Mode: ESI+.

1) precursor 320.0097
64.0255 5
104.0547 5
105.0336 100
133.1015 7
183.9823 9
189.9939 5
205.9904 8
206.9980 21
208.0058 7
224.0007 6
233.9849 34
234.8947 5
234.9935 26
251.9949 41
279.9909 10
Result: Not annotated. tR 8.5 min.

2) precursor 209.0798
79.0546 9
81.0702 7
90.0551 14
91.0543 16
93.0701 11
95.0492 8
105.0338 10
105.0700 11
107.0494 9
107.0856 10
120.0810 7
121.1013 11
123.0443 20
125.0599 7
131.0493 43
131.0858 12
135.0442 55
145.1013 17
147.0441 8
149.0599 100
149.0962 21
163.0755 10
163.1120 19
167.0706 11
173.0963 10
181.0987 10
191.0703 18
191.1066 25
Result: Ion formula C11H13O4+; adduct and structure open. Confidence 0.92. tR 8.5 min.
Fragment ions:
191.0703 C11H11O3+ (loss of H2O)
167.0706 C9H11O3+ (loss of C2H2O)
163.0755 C10H11O2+ (loss of CH2O2)
149.0599 C9H9O2+ (loss of C2H4O2)
147.0441 C9H7O2+ (loss of C2H6O2)
135.0442 C8H7O2+ (loss of C3H6O2)
131.0858 C10H11+ (loss of CH2O4)
131.0493 C9H7O+ (loss of C2H6O3)
125.0599 C7H9O2+ (loss of C4H4O2)
123.0443 C7H7O2+ (loss of C4H6O2)
121.1013 C9H13+ (loss of C2O4)
107.0856 C8H11+
107.0494 C7H7O+
105.0700 C8H9+
105.0338 C7H5O+
95.0492 C6H7O+
93.0701 C7H9+
91.0543 C7H7+
81.0702 C6H9+
79.0546 C6H7+

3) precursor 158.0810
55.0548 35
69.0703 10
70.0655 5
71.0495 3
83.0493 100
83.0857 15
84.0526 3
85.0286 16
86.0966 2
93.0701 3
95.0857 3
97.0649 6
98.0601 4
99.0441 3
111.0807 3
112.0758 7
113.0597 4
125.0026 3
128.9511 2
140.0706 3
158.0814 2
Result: Ion formula C7H12NO3+; adduct and structure open. Confidence 1.00. tR 8.5 min.
Fragment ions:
158.0814 precursor
112.0758 C6H10NO+ (loss of CH2O2)
98.0601 C5H8NO+ (loss of C2H4O2)
97.0649 C6H9O+ (loss of CH3NO2)
85.0286 C4H5O2+ (loss of C3H7NO)
83.0857 C6H11+ (loss of CHNO3)
83.0493 C5H7O+ (loss of C2H5NO2)
70.0655 C4H8N+ (loss of C3H4O3)
69.0703 C5H9+ (loss of C2H3NO3)
55.0548 C4H7+

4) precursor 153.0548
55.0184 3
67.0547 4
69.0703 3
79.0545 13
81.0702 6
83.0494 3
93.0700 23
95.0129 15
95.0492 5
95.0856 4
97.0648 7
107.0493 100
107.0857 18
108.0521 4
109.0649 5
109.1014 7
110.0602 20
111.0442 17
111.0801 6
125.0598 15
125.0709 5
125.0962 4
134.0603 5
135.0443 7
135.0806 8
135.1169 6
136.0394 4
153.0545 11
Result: Ion formula C8H9O3+; adduct and structure open. Confidence 1.00. tR 8.6 min.
Fragment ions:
153.0545 precursor
135.0443 C8H7O2+ (loss of H2O)
125.0598 C7H9O2+ (loss of CO)
111.0442 C6H7O2+ (loss of C2H2O)
109.0649 C7H9O+ (loss of CO2)
107.0493 C7H7O+ (loss of CH2O2)
97.0648 C6H9O+ (loss of C2O2)
95.0492 C6H7O+ (loss of C2H2O2)
95.0129 C5H3O2+ (loss of C3H6O)
81.0702 C6H9+ (loss of C2O3)
79.0545 C6H7+ (loss of C2H2O3)
67.0547 C5H7+ (loss of C3H2O3)

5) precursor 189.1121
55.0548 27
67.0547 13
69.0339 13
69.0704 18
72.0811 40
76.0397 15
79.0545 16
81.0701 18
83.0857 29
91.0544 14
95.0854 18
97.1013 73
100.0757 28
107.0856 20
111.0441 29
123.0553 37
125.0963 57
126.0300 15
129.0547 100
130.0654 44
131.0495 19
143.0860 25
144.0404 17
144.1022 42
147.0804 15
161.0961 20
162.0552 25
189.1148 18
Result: Ion C9H17O4+, likely [M+H]+ of C9H16O4; structure open. Confidence 0.93. tR 8.6 min.
Fragment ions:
129.0547 C6H9O3+ (loss of C3H8O)
125.0963 C8H13O+ (loss of CH2O2 + H2O)
111.0441 C6H7O2+ (loss of C3H10O2)
107.0856 C8H11+ (loss of CH6O4)
97.1013 C7H13+ (loss of C2H4O4)
95.0854 C7H11+ (loss of C2H6O4)
91.0544 C7H7+ (loss of C2H10O4)
83.0857 C6H11+
81.0701 C6H9+
79.0545 C6H7+
69.0704 C5H9+
69.0339 C4H5O+
67.0547 C5H7+
55.0548 C4H7+
Candidates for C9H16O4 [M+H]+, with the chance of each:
Azelaic acid, O=C(O)CCCCCCCC(=O)O: 30%
other: 70%

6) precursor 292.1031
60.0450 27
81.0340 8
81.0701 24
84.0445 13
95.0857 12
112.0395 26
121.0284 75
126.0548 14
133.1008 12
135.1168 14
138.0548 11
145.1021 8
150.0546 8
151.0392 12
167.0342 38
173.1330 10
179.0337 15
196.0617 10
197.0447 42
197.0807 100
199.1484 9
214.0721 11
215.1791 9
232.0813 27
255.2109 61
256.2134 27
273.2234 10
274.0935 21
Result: Ion formula C11H18NO8+; adduct and structure open. Confidence 0.99. tR 8.6 min.
Fragment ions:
274.0935 C11H16NO7+ (loss of H2O)
232.0813 C9H14NO6+ (loss of C2H4O2)
214.0721 C9H12NO5+ (loss of C2H6O3)
197.0807 C10H13O4+ (loss of CH5NO4)
197.0447 C9H9O5+ (loss of C2H9NO3)
196.0617 C9H10NO4+ (loss of C2H8O4)
179.0337 C9H7O4+
167.0342 C8H7O4+
151.0392 C8H7O3+
150.0546 C8H8NO2+
138.0548 C7H8NO2+
133.1008 C10H13+
126.0548 C6H8NO2+
121.0284 C7H5O2+
112.0395 C5H6NO2+
95.0857 C7H11+
84.0445 C4H6NO+
81.0701 C6H9+
81.0340 C5H5O+
60.0450 C2H6NO+

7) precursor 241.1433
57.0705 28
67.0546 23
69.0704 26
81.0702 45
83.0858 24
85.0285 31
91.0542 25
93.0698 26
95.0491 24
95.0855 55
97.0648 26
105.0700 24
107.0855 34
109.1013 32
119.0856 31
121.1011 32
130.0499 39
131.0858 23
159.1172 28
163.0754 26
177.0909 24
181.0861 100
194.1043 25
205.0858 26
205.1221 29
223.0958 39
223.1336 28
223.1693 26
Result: Ion C13H21O4+, likely [M+H]+ of C13H20O4; structure open. Confidence 0.76. tR 8.6 min.
Fragment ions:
223.1336 C13H19O3+ (loss of H2O)
205.1221 C13H17O2+ (loss of 2 H2O)
181.0861 C10H13O3+ (loss of C3H8O)
177.0909 C11H13O2+ (loss of C2H8O2)
163.0754 C10H11O2+ (loss of C3H10O2)
159.1172 C12H15+ (loss of CH6O4)
131.0858 C10H11+
121.1011 C9H13+
119.0856 C9H11+
109.1013 C8H13+
107.0855 C8H11+
105.0700 C8H9+
97.0648 C6H9O+
95.0855 C7H11+
95.0491 C6H7O+
93.0698 C7H9+
91.0542 C7H7+
85.0285 C4H5O2+
83.0858 C6H11+
81.0702 C6H9+
69.0704 C5H9+
67.0546 C5H7+
57.0705 C4H9+

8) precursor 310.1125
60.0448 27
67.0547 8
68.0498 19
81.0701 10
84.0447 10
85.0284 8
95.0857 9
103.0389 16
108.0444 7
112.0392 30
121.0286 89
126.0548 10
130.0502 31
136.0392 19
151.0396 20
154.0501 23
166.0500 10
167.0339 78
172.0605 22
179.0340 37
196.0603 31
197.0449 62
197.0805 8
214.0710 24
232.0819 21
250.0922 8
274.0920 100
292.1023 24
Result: Level 2: N-acetylneuraminate | C11H19NO9 | [M+H]+ | OC1(C(=O)O)CC(O)C(N=C(C)O)C(C(O)C(O)CO)O1 Alternative with the same formula: Aceneuramic acid (CC(=O)NC(C(O)CC(=O)C(=O)O)C(O)C(O)C(O)CO). (Organic oxygen compounds / Organooxygen compounds). tR 8.6 min.
Fragment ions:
292.1023 C11H18NO8+ (loss of H2O)
274.0920 C11H16NO7+ (loss of 2 H2O)
250.0922 C9H16NO7+ (loss of C2H4O2)
232.0819 C9H14NO6+ (loss of C2H6O3)
214.0710 C9H12NO5+ (loss of C2H8O4)
197.0449 C9H9O5+
196.0603 C9H10NO4+
179.0340 C9H7O4+
172.0605 C7H10NO4+
167.0339 C8H7O4+
166.0500 C8H8NO3+
154.0501 C7H8NO3+
151.0396 C8H7O3+
136.0392 C7H6NO2+
130.0502 C5H8NO3+
126.0548 C6H8NO2+
121.0286 C7H5O2+
112.0392 C5H6NO2+
108.0444 C6H6NO+
103.0389 C4H7O3+
85.0284 C4H5O2+
84.0447 C4H6NO+
68.0498 C4H6N+
60.0448 C2H6NO+

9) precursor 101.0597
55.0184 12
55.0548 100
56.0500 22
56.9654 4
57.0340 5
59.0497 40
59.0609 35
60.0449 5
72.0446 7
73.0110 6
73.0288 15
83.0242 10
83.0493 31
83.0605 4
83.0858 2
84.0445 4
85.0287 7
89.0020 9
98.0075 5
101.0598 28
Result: Ion C5H9O2+, likely [M+H]+ of C5H8O2; structure open. Confidence 0.94. tR 8.6 min.
Fragment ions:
101.0598 precursor
85.0287 C4H5O2+ (loss of CH4)
83.0493 C5H7O+ (loss of H2O)
73.0288 C3H5O2+ (loss of C2H4)
59.0497 C3H7O+ (loss of C2H2O)
57.0340 C3H5O+ (loss of C2H4O)
55.0548 C4H7+ (loss of CH2O2)
55.0184 C3H3O+ (loss of C2H6O)
Candidates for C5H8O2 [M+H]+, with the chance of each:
5-valerolactone, O=C1CCCCO1: 25%
pent-2-enoic acid, CCC=CC(=O)O: 11%
4-ethyloxetan-2-one, CCC1CC(=O)O1: 3%
Cyclobutanecarboxylic acid, O=C(O)C1CCC1: 3%
other: 58%

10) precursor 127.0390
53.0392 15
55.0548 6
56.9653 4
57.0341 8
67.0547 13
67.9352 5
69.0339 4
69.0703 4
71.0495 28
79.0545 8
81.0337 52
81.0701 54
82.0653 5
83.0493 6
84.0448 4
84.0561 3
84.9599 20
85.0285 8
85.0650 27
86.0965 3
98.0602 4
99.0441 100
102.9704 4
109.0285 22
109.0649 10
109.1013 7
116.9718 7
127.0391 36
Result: Ion formula C6H7O3+; adduct and structure open. Confidence 1.00. tR 8.7 min.
Fragment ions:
127.0391 precursor
109.0285 C6H5O2+ (loss of H2O)
99.0441 C5H7O2+ (loss of CO)
85.0285 C4H5O2+ (loss of C2H2O)
83.0493 C5H7O+ (loss of CO2)
81.0337 C5H5O+ (loss of CH2O2)
71.0495 C4H7O+ (loss of C2O2)
57.0341 C3H5O+ (loss of C3H2O2)
55.0548 C4H7+ (loss of C2O3)
53.0392 C4H5+ (loss of C2H2O3)

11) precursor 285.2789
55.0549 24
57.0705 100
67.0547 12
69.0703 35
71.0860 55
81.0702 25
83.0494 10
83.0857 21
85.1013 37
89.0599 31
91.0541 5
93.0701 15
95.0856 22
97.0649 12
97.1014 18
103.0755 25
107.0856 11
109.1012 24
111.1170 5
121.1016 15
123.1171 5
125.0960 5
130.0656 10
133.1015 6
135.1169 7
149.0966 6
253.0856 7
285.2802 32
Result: Ion formula C18H37O2+; adduct and structure open. Confidence 1.00. tR 8.8 min.
Fragment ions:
285.2802 precursor
135.1169 C10H15+
125.0960 C8H13O+
123.1171 C9H15+
121.1016 C9H13+
111.1170 C8H15+
109.1012 C8H13+
107.0856 C8H11+
103.0755 C5H11O2+
97.1014 C7H13+
97.0649 C6H9O+
95.0856 C7H11+
93.0701 C7H9+
85.1013 C6H13+
83.0857 C6H11+
83.0494 C5H7O+
81.0702 C6H9+
71.0860 C5H11+
69.0703 C5H9+
67.0547 C5H7+
57.0705 C4H9+
55.0549 C4H7+

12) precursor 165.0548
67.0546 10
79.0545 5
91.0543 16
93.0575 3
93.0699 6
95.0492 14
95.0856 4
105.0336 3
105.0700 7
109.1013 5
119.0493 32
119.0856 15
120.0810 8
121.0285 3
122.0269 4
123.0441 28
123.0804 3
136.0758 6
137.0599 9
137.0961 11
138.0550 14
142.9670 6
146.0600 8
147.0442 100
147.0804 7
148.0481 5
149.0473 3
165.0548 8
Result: Ion formula C9H9O3+; adduct and structure open. Confidence 1.00. tR 8.9 min.
Fragment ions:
165.0548 precursor
147.0442 C9H7O2+ (loss of H2O)
137.0599 C8H9O2+ (loss of CO)
123.0441 C7H7O2+ (loss of C2H2O)
119.0493 C8H7O+ (loss of CH2O2)
95.0492 C6H7O+ (loss of C3H2O2)
93.0699 C7H9+ (loss of C2O3)
91.0543 C7H7+ (loss of C2H2O3)
79.0545 C6H7+ (loss of C3H2O3)
67.0546 C5H7+ (loss of C4H2O3)

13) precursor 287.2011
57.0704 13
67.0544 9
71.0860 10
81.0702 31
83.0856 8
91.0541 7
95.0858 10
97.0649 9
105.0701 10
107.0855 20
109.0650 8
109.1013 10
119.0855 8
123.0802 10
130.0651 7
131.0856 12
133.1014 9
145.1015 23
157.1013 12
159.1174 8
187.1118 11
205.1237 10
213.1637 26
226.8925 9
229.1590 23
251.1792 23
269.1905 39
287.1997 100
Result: Ion formula probably C19H27O2+. Confidence 0.80. tR 9.0 min.
Fragment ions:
287.1997 precursor
269.1905 C19H25O+ (loss of H2O)
251.1792 C19H23+ (loss of 2 H2O)
229.1590 C16H21O+ (loss of C3H6O)
213.1637 C16H21+ (loss of C3H6O2)
187.1118 C13H15O+
159.1174 C12H15+
157.1013 C12H13+
145.1015 C11H13+
133.1014 C10H13+
131.0856 C10H11+
123.0802 C8H11O+
119.0855 C9H11+
109.1013 C8H13+
109.0650 C7H9O+
107.0855 C8H11+
105.0701 C8H9+
97.0649 C6H9O+
95.0858 C7H11+
91.0541 C7H7+
83.0856 C6H11+
81.0702 C6H9+
71.0860 C5H11+
67.0544 C5H7+
57.0704 C4H9+

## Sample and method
Source: Homo sapiens
Acquired on: Q Exactive
This injection: clinical group: healthy; extract: methanol; method: C18 positive ESI, Q Exactive; material: urine
Data set: Amerindians UrbanizationGradient
Tags: feces, urine, skin, urban
